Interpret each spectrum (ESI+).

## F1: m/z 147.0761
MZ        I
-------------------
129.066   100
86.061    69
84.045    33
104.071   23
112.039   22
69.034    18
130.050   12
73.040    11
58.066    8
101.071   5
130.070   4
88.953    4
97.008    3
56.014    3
Putatively beta-Ureidoisobutyric acid (C5H10N2O3, [M+H]+): CC(CNC(N)=O)C(=O)O. Compound class: Organic acids and derivatives > Organic carbonic acids and derivatives. RT 143 s.
Annotated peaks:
- 129.066 C5H9N2O2+ (loss of H2O)
- 112.039 C5H6NO2+ (loss of H2O + NH3)
- 104.071 C4H10NO2+ (loss of HNCO)
- 101.071 C4H9N2O+ (loss of CH2O2)
- 86.061 C4H8NO+ (loss of CH3NO2)
- 84.045 C4H6NO+ (loss of CH5NO2)
- 73.040 C2H5N2O+ (loss of C3H6O2)
- 69.034 C4H5O+ (loss of CH6N2O2)
- 58.066 C3H8N+ (loss of C2H3NO3)
- 56.014 C2H2NO+ (loss of C3H9NO2)

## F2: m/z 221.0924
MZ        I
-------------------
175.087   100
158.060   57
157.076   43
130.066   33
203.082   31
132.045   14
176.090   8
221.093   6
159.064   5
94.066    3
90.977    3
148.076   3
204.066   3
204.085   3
Ion C11H13N2O3+, likely [M+H]+ of C11H12N2O3; structure open. Class: Indoles and derivatives. RT 225 s.
Annotated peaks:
- 221.093 precursor
- 203.082 C11H11N2O2+ (loss of H2O)
- 175.087 C10H11N2O+ (loss of CH2O2)
- 158.060 C10H8NO+ (loss of CH5NO2)
- 157.076 C10H9N2+ (loss of CH2O2 + H2O)
- 132.045 C8H6NO+ (loss of C3H7NO2)
- 130.066 C9H8N+ (loss of C2H5NO3)
Chance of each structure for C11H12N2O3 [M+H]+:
- Oxindolylalanine, NC(CC1C(=O)Nc2ccccc21)C(=O)O 37%
- O=C(O)C1CC2c3ccccc3NOC2N1 4%
- 2-(3-amino-2-oxo-3,4-dihydro-1H-quinolin-4-yl)acetic acid, NC1C(=O)Nc2ccccc2C1CC(=O)O 4%
- O=C(O)C1CC2(O)c3ccccc3NC2N1 3%
- none of these 52%

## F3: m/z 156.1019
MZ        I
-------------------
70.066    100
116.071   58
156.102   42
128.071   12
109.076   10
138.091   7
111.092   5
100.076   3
Ion C8H14NO2+, likely [M+H]+ of C8H13NO2; structure open. RT 120 s.
Annotated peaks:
- 156.102 precursor
- 138.091 C8H12NO+ (loss of H2O)
- 128.071 C6H10NO2+ (loss of C2H4)
- 116.071 C5H10NO2+ (loss of C3H4)
- 70.066 C4H8N+ (loss of C4H6O2)

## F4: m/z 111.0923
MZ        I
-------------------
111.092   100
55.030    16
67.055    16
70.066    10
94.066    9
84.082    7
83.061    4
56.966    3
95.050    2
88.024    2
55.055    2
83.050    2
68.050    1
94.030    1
Composition C6H11N2+; not identified further. RT 97 s.
Annotated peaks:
- 111.092 precursor
- 94.066 C6H8N+ (loss of NH3)
- 84.082 C5H10N+ (loss of HCN)
- 83.061 C4H7N2+ (loss of C2H4)
- 70.066 C4H8N+ (loss of C2H3N)
- 68.050 C4H6N+ (loss of C2H5N)
- 67.055 C5H7+ (loss of CH4N2)
- 55.055 C4H7+ (loss of C2H4N2)
- 55.030 C2H3N2+ (loss of C4H8)

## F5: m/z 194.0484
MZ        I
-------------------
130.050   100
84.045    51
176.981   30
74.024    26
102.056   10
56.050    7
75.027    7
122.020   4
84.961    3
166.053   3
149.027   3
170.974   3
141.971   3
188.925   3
Ion C6H12NO4S+, likely [M+H]+ of C6H11NO4S; structure open. Class: Carboxylic acids and derivatives. RT 84 s.
Annotated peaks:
- 130.050 C5H8NO3+ (loss of CH4OS)
- 102.056 C4H8NO2+ (loss of C2H4O2S)
- 84.045 C4H6NO+
- 74.024 C2H4NO2+
- 56.050 C3H6N+

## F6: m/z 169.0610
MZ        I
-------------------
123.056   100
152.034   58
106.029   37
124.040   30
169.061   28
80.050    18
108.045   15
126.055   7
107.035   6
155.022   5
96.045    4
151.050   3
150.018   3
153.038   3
Ion C7H9N2O3+, likely [M+H]+ of C7H8N2O3; structure open. RT 95 s.
Annotated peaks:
- 169.061 precursor
- 152.034 C7H6NO3+ (loss of NH3)
- 126.055 C6H8NO2+ (loss of HNCO)
- 124.040 C6H6NO2+ (loss of CH3NO)
- 123.056 C6H7N2O+ (loss of CH2O2)
- 108.045 C6H6NO+ (loss of CH3NO2)
- 106.029 C6H4NO+ (loss of CH5NO2)
- 80.050 C5H6N+ (loss of C2H3NO3)

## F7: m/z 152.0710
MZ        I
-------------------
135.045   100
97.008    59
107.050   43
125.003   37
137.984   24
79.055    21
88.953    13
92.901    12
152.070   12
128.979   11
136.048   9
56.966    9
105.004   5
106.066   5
Composition C8H10NO2+; not identified further. RT 86 s.
Annotated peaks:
- 152.070 precursor
- 135.045 C8H7O2+ (loss of NH3)
- 107.050 C7H7O+ (loss of CH3NO)
- 106.066 C7H8N+ (loss of CH2O2)
- 79.055 C6H7+ (loss of C2H3NO2)

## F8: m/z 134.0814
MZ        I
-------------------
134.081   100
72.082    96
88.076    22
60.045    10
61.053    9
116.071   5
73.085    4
Ion C5H12NO3+, likely [M+H]+ of C5H11NO3; structure open. RT 90 s.
Annotated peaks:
- 134.081 precursor
- 116.071 C5H10NO2+ (loss of H2O)
- 88.076 C4H10NO+ (loss of CH2O2)
- 72.082 C4H10N+ (loss of CH2O3)
- 60.045 C2H6NO+ (loss of C3H6O2)

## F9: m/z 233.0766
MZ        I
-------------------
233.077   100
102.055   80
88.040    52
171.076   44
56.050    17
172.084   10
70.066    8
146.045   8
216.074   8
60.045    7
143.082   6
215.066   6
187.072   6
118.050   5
Composition C8H13N2O6+; not identified further. Class: Carboxylic acids and derivatives. RT 90 s.
Annotated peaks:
- 233.077 precursor
- 215.066 C8H11N2O5+ (loss of H2O)
- 187.072 C7H11N2O4+ (loss of CH2O2)
- 171.076 C7H11N2O3+ (loss of CH2O3)
- 146.045 C5H8NO4+ (loss of C3H5NO2)
- 143.082 C6H11N2O2+ (loss of C2H2O4)
- 118.050 C4H8NO3+
- 102.055 C4H8NO2+
- 88.040 C3H6NO2+
- 70.066 C4H8N+
- 60.045 C2H6NO+
- 56.050 C3H6N+

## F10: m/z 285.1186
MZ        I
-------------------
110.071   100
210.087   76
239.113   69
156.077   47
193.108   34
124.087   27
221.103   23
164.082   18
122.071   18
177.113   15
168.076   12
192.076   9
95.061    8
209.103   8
Ion C11H17N4O5+, likely [M+H]+ of C11H16N4O5; structure open. RT 93 s.
Annotated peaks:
- 239.113 C10H15N4O3+ (loss of CH2O2)
- 221.103 C10H13N4O2+ (loss of CH2O2 + H2O)
- 210.087 C9H12N3O3+ (loss of C2H5NO2)
- 164.082 C8H10N3O+
- 156.077 C6H10N3O2+
- 124.087 C6H10N3+
- 122.071 C6H8N3+
- 110.071 C5H8N3+
- 95.061 C5H7N2+
Chance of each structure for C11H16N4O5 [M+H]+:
- O=C(O)CNCCC(=O)NC(Cc1cnc[nH]1)C(=O)O (in silico) 15%
- none of these 85%

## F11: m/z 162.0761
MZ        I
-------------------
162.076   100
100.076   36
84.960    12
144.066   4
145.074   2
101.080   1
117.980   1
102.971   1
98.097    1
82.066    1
Composition C6H12NO4+; not identified further. RT 80 s.
Annotated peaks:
- 162.076 precursor
- 144.066 C6H10NO3+ (loss of H2O)
- 100.076 C5H10NO+ (loss of CH2O3)

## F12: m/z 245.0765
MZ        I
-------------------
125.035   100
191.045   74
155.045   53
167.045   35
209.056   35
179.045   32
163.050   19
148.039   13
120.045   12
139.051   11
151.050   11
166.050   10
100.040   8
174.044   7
Pseudouridine, C9H12N2O6, [M+H]+, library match (level 2). SMILES c1(C2OC(CO)C(O)C2O)cnc(O)nc1O. Compound class: Nucleosides, nucleotides, and analogues > Nucleoside and nucleotide analogues. RT 91 s.
Annotated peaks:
- 209.056 C9H9N2O4+ (loss of 2 H2O)
- 191.045 C9H7N2O3+ (loss of 3 H2O)
- 179.045 C8H7N2O3+ (loss of CH6O3)
- 167.045 C7H7N2O3+ (loss of C2H6O3)
- 166.050 C8H8NO3+ (loss of CH5NO3)
- 163.050 C8H7N2O2+ (loss of CH6O4)
- 155.045 C6H7N2O3+ (loss of C3H6O3)
- 151.050 C7H7N2O2+ (loss of C2H6O4)
- 148.039 C8H6NO2+ (loss of CH7NO4)
- 139.051 C6H7N2O2+
- 125.035 C5H5N2O2+
- 120.045 C7H6NO+
- 100.040 C4H6NO2+

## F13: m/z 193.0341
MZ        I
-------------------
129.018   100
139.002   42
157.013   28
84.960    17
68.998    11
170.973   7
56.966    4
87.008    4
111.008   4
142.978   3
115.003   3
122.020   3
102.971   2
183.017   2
C6H8O7, seen as [M+H]+. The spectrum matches Citric acid, O=C(O)CC(O)(CC(=O)O)C(=O)O (MSI level 2). (Organic acids and derivatives > Carboxylic acids and derivatives). RT 115 s.
Annotated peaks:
- 157.013 C6H5O5+ (loss of 2 H2O)
- 129.018 C5H5O4+ (loss of CH2O2 + H2O)
- 115.003 C4H3O4+ (loss of C2H6O3)
- 111.008 C5H3O3+ (loss of CH6O4)
- 87.008 C3H3O3+
- 68.998 C3HO2+

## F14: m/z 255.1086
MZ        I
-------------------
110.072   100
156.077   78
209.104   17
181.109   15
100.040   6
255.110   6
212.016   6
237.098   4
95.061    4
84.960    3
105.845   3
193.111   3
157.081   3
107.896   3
Ion C10H15N4O4+, likely [M+H]+ of C10H14N4O4; structure open. RT 77 s.
Annotated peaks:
- 255.110 precursor
- 209.104 C9H13N4O2+ (loss of CH2O2)
- 181.109 C8H13N4O+ (loss of C2H2O3)
- 156.077 C6H10N3O2+ (loss of C4H5NO2)
- 110.072 C5H8N3+
- 100.040 C4H6NO2+
Chance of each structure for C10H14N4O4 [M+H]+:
- O=CNCCC(=O)NC(Cc1cnc[nH]1)C(=O)O (in silico) 18%
- none of these 82%

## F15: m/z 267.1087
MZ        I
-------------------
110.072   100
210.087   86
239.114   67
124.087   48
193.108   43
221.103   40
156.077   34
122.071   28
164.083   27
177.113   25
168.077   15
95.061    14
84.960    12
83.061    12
Ion C11H15N4O4+, likely [M+H]+ of C11H14N4O4; structure open. Class: Carboxylic acids and derivatives. RT 93 s.
Annotated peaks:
- 239.114 C10H15N4O3+ (loss of CO)
- 221.103 C10H13N4O2+ (loss of CH2O2)
- 210.087 C9H12N3O3+ (loss of C2H3NO)
- 193.108 C9H13N4O+ (loss of C2H2O3)
- 177.113 C9H13N4+ (loss of C2H2O4)
- 168.077 C7H10N3O2+ (loss of C4H5NO2)
- 164.083 C8H10N3O+
- 156.077 C6H10N3O2+
- 124.087 C6H10N3+
- 122.071 C6H8N3+
- 110.072 C5H8N3+
- 95.061 C5H7N2+
- 83.061 C4H7N2+

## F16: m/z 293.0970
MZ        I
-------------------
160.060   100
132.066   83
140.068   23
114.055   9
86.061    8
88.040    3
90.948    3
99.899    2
EDTA, O=C(O)CN(CCN(CC(=O)O)CC(=O)O)CC(=O)O; C10H16N2O8, [M+H]+. No standard was run. Class: Carboxylic acids and derivatives. RT 113 s.
Annotated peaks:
- 160.060 C6H10NO4+ from *CCN(CC(=O)O)CC(=O)O
- 132.066 C5H10NO3+
- 114.055 C5H8NO2+
- 86.061 C4H8NO+
Chance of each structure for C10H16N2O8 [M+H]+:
- EDTA, O=C(O)CN(CCN(CC(=O)O)CC(=O)O)CC(=O)O 91%
- none of these 9%

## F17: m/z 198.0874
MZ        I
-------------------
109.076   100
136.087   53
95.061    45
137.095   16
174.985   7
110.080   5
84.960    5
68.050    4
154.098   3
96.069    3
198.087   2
Ion C8H12N3O3+, likely [M+H]+ of C8H11N3O3; structure open. RT 83 s.
Annotated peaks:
- 198.087 precursor
- 137.095 C7H11N3+•
- 136.087 C7H10N3+ (loss of CH2O3)
- 109.076 C6H9N2+ (loss of C2H3NO3)
- 95.061 C5H7N2+
- 68.050 C4H6N+

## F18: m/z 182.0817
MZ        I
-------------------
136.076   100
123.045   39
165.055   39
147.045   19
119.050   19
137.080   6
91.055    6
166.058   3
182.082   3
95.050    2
C9H11NO3, seen as [M+H]+. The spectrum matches Tyrosine, NC(Cc1ccc(O)cc1)C(=O)O (MSI level 2). Class: Organic acids and derivatives > Carboxylic acids and derivatives. RT 201 s.
Annotated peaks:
- 182.082 precursor
- 165.055 C9H9O3+ (loss of NH3)
- 147.045 C9H7O2+ (loss of H2O + NH3)
- 136.076 C8H10NO+ (loss of CH2O2)
- 123.045 C7H7O2+ (loss of C2H5NO)
- 119.050 C8H7O+ (loss of CH5NO2)
- 95.050 C6H7O+ (loss of C3H5NO2)
- 91.055 C7H7+ (loss of C2H5NO3)

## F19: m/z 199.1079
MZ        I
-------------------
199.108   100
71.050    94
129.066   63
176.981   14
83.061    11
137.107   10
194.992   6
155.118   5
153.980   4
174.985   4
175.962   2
Ion C9H15N2O3+, likely [M+H]+ of C9H14N2O3; structure open. RT 166 s.
Annotated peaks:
- 199.108 precursor
- 155.118 C8H15N2O+ (loss of CO2)
- 137.107 C8H13N2+ (loss of CH2O3)
- 129.066 C5H9N2O2+ (loss of C4H6O)
- 83.061 C4H7N2+
- 71.050 C4H7O+

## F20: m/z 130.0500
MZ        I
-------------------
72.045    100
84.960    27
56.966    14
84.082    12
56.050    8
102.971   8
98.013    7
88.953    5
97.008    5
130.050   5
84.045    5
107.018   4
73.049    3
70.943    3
Composition C5H8NO3+; not identified further. RT 120 s.
Annotated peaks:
- 130.050 precursor
- 84.045 C4H6NO+ (loss of CH2O2)
- 72.045 C3H6NO+ (loss of C2H2O2)
- 56.050 C3H6N+ (loss of C2H2O3)

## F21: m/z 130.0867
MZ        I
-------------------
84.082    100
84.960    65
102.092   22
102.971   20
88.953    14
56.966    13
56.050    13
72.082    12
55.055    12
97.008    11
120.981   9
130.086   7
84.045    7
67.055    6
Composition C6H12NO2+; not identified further. May be an in-source fragment. RT 153 s.
Annotated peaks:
- 130.086 precursor
- 102.092 C5H12NO+ (loss of CO)
- 84.082 C5H10N+ (loss of CH2O2)
- 84.045 C4H6NO+ (loss of C2H6O)
- 72.082 C4H10N+ (loss of C2H2O2)
- 67.055 C5H7+ (loss of CH5NO2)
- 56.050 C3H6N+ (loss of C3H6O2)
- 55.055 C4H7+ (loss of C2H5NO2)

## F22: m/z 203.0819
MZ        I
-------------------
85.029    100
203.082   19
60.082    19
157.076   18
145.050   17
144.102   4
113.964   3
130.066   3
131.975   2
Composition C11H11N2O2+; not identified further. RT 225 s.
Annotated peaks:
- 203.082 precursor
- 157.076 C10H9N2+ (loss of CH2O2)
- 85.029 C4H5O2+

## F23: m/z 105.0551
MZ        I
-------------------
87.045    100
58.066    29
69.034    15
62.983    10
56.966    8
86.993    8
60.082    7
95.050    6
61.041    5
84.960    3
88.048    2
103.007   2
Ion C4H9O3+, likely [M+H]+ of C4H8O3; structure open. RT 127 s.
Annotated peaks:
- 87.045 C4H7O2+ (loss of H2O)
- 69.034 C4H5O+ (loss of 2 H2O)
Chance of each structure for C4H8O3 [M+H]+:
- 4-Hydroxybutyric acid, O=C(O)CCCO 37%
- 3-hydroxybutyric acid, CC(O)CC(=O)O 15%
- none of these 48%

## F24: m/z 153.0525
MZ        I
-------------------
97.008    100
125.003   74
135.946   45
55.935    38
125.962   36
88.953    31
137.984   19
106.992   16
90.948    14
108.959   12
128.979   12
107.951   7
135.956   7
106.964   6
Not annotated. RT 174 s.

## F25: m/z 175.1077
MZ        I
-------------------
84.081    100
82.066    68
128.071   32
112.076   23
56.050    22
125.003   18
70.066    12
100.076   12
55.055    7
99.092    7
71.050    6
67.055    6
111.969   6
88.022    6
Composition C7H15N2O3+; not identified further. Class: Carboxylic acids and derivatives. RT 105 s.
Annotated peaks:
- 128.071 C6H10NO2+ (loss of CH5NO)
- 112.076 C6H10NO+ (loss of CH5NO2)
- 100.076 C5H10NO+ (loss of C2H5NO2)
- 99.092 C5H11N2+ (loss of C2H4O3)
- 84.081 C5H10N+ (loss of C2H5NO3)
- 82.066 C5H8N+ (loss of C2H7NO3)
- 71.050 C4H7O+
- 70.066 C4H8N+
- 67.055 C5H7+
- 56.050 C3H6N+
- 55.055 C4H7+

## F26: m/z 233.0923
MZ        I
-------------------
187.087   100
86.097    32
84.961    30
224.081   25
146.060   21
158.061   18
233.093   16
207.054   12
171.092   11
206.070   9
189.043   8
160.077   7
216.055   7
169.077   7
Ion C12H13N2O3+, likely [M+H]+ of C12H12N2O3; structure open. RT 145 s.
Annotated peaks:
- 233.093 precursor
- 187.087 C11H11N2O+ (loss of CH2O2)
- 171.092 C11H11N2+ (loss of CH2O3)
- 169.077 C11H9N2+ (loss of CH2O2 + H2O)
- 160.077 C10H10NO+ (loss of C2H3NO2)
- 158.061 C10H8NO+ (loss of C2H5NO2)
- 146.060 C9H8NO+ (loss of C3H5NO2)
Chance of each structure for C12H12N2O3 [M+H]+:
- 2-oxospiro[1H-indole-3,4'-pyrrolidine]-2'-carboxylic acid, O=C(O)C1CC2(CN1)C(=O)Nc1ccccc12 13%
- none of these 87%

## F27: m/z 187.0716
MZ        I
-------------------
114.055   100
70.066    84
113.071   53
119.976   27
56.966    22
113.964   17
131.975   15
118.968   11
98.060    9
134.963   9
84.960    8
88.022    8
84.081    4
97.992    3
Composition C7H11N2O4+; not identified further. Class: Carboxylic acids and derivatives. RT 100 s.
Annotated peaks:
- 114.055 C5H8NO2+ (loss of C2H3NO2)
- 113.071 C5H9N2O+ (loss of C2H2O3)
- 98.060 C5H8NO+ (loss of C2H3NO3)
- 84.081 C5H10N+
- 70.066 C4H8N+

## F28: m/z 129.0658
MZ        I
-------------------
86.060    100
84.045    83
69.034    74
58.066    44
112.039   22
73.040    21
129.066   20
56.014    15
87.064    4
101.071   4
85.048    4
C5H8N2O2, seen as [M+H]+. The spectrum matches 5,6-dihydro thymine, CC1CN=C(O)N=C1O (MSI level 2). Class: Diazines. RT 143 s.
Annotated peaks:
- 129.066 precursor
- 112.039 C5H6NO2+ (loss of NH3)
- 101.071 C4H9N2O+ (loss of CO)
- 86.060 C4H8NO+ (loss of HNCO)
- 84.045 C4H6NO+ (loss of CH3NO)
- 73.040 C2H5N2O+ (loss of C3H4O)
- 69.034 C4H5O+ (loss of CH4N2O)
- 58.066 C3H8N+ (loss of C2HNO2)
- 56.014 C2H2NO+ (loss of C3H7NO)

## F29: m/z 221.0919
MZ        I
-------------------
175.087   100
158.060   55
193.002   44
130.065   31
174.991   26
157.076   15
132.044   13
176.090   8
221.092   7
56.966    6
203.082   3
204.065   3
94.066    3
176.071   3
Ion C11H13N2O3+, likely [M+H]+ of C11H12N2O3; structure open. RT 137 s.
Annotated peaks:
- 221.092 precursor
- 175.087 C10H11N2O+ (loss of CH2O2)
- 158.060 C10H8NO+ (loss of CH5NO2)
- 157.076 C10H9N2+ (loss of CH2O2 + H2O)
- 132.044 C8H6NO+ (loss of C3H7NO2)
- 130.065 C9H8N+ (loss of C2H5NO3)
Chance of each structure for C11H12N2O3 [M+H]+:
- Oxindolylalanine, NC(CC1C(=O)Nc2ccccc21)C(=O)O 36%
- O=C(O)C1CC2c3ccccc3NOC2N1 4%
- 2-(3-amino-2-oxo-3,4-dihydro-1H-quinolin-4-yl)acetic acid, NC1C(=O)Nc2ccccc2C1CC(=O)O 4%
- O=C(O)C1CC2(O)c3ccccc3NC2N1 3%
- none of these 53%

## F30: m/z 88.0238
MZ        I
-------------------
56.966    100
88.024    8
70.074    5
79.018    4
Unassigned. RT 131 s.

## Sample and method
Source: Equus caballus
Run details: health: equine metabolic syndrome; method: dd-MS2 acquisition; material: blood plasma
Title: Metabolomics Workbench ST000244 - GNPS - Metabolomic Diagnosis in Horse
Keywords: Metabolomics Workbench, ST000244, comparison
